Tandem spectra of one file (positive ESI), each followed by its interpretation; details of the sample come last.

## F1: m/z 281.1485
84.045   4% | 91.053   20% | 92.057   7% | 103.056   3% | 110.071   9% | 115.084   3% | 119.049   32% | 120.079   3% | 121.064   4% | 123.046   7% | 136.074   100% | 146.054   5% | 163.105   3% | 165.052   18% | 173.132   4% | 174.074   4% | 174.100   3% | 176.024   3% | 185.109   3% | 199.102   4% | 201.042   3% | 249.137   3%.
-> Ion C14H21N2O4+, likely [M+H]+ of C14H20N2O4; structure open. Likely class: Carboxylic acids and derivatives. Estimated probability 0.92. tR 0.7 min.
Chance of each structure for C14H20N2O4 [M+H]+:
- Val-Tyr, CC(C)C(N)C(=O)NC(Cc1ccc(O)cc1)C(=O)O (8%)
- Tyrosyl-Valine, CC(C)C(NC(=O)C(N)Cc1ccc(O)cc1)C(=O)O (5%)
- 2-(5-aminopentanoylamino)-3-(4-hydroxyphenyl)propanoic acid, NCCCCC(=O)NC(Cc1ccc(O)cc1)C(=O)O (3%)
- not listed (84%)
Peak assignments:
- 136.074: C8H10NO+
- 119.049: C8H7O+
- 91.053: C7H7+

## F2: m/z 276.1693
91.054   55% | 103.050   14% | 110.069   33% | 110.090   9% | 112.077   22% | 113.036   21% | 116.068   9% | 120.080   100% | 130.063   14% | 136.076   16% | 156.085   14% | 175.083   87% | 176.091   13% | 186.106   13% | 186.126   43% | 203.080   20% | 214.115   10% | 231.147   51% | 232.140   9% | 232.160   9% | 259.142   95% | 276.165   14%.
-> Ion formula C15H22N3O2+; adduct and structure open. Estimated probability 1.00. tR 0.8 min.
Chance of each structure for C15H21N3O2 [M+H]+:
- 3-(4-aminobutyl)-6-benzylpiperazine-2,5-dione, NCCCCC1NC(=O)C(Cc2ccccc2)NC1=O (41%)
- not listed (59%)
Peak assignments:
- 259.142: C15H19N2O2+
- 231.147: C14H19N2O+
- 203.080: C11H11N2O2+
- 186.126: C13H16N+
- 136.076: C8H10NO+
- 120.080: C8H10N+
- 110.069: C5H8N3+
- 103.050: C3H7N2O2+
- 91.054: C7H7+

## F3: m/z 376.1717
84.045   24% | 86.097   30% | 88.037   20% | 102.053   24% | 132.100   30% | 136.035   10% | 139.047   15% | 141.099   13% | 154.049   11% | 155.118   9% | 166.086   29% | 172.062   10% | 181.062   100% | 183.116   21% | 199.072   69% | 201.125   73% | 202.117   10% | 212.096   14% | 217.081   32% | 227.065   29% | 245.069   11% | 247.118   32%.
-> Ion C15H26N3O8+, likely [M+H]+ of C15H25N3O8; structure open. Estimated probability 0.96. tR 0.9 min.
Chance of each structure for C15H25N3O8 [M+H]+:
- Glu-Asp-Leu, CC(C)CC(NC(=O)C(CC(=O)O)NC(=O)C(N)CCC(=O)O)C(=O)O (18%)
- Glu-Asp-Ile, CCC(C)C(NC(=O)C(CC(=O)O)NC(=O)C(N)CCC(=O)O)C(=O)O (8%)
- not listed (74%)
Peak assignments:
- 247.118: C11H19O6+
- 227.065: C9H11N2O5+
- 217.081: C8H13N2O5+
- 202.117: C8H16N3O3+
- 183.116: C14H15+
- 166.086: C9H12NO2+
- 155.118: C8H15N2O+
- 154.049: C7H8NO3+
- 132.100: C6H14NO2+
- 86.097: C5H12N+
- 84.045: C4H6NO+

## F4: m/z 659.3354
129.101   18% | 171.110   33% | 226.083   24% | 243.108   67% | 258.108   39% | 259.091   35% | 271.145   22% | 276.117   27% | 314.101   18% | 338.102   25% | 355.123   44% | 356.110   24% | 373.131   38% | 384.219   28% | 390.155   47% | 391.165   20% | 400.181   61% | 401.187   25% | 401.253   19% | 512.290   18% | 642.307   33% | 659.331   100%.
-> Ion C27H47N8O11+, likely [M+H]+ of C27H46N8O11; structure open. Estimated probability 0.91. tR 2.0 min.
Peak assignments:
- 659.331: C27H47N8O11+ precursor
- 642.307: C27H44N7O11+
- 129.101: C6H13N2O+

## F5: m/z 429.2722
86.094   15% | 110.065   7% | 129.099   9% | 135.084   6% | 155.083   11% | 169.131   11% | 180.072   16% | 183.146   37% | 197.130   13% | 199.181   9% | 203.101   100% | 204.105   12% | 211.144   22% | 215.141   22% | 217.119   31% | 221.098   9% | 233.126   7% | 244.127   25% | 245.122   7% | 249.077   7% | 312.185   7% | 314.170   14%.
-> Ion C20H37N4O6+, likely [M+H]+ of C20H36N4O6; structure open. Estimated probability 0.93. tR 2.2 min.
Peak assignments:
- 314.170: C14H24N3O5+
- 245.122: C9H17N4O4+
- 244.127: C10H18N3O4+
- 233.126: C13H17N2O2+
- 217.119: C9H17N2O4+
- 211.144: C11H19N2O2+
- 203.101: C8H15N2O4+
- 199.181: C11H23N2O+
- 169.131: C9H17N2O+

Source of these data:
Organism: Staphylococcus aureus
MS platform: impact
Run details: method: positive polarity, MS2; time: 2.25 h; medium: RPMI + 10% LB; strain: D712
Project: U01 Untargeted tandem-MS-based metabolomics of multiple Staphylococcus aureus strains
Keywords: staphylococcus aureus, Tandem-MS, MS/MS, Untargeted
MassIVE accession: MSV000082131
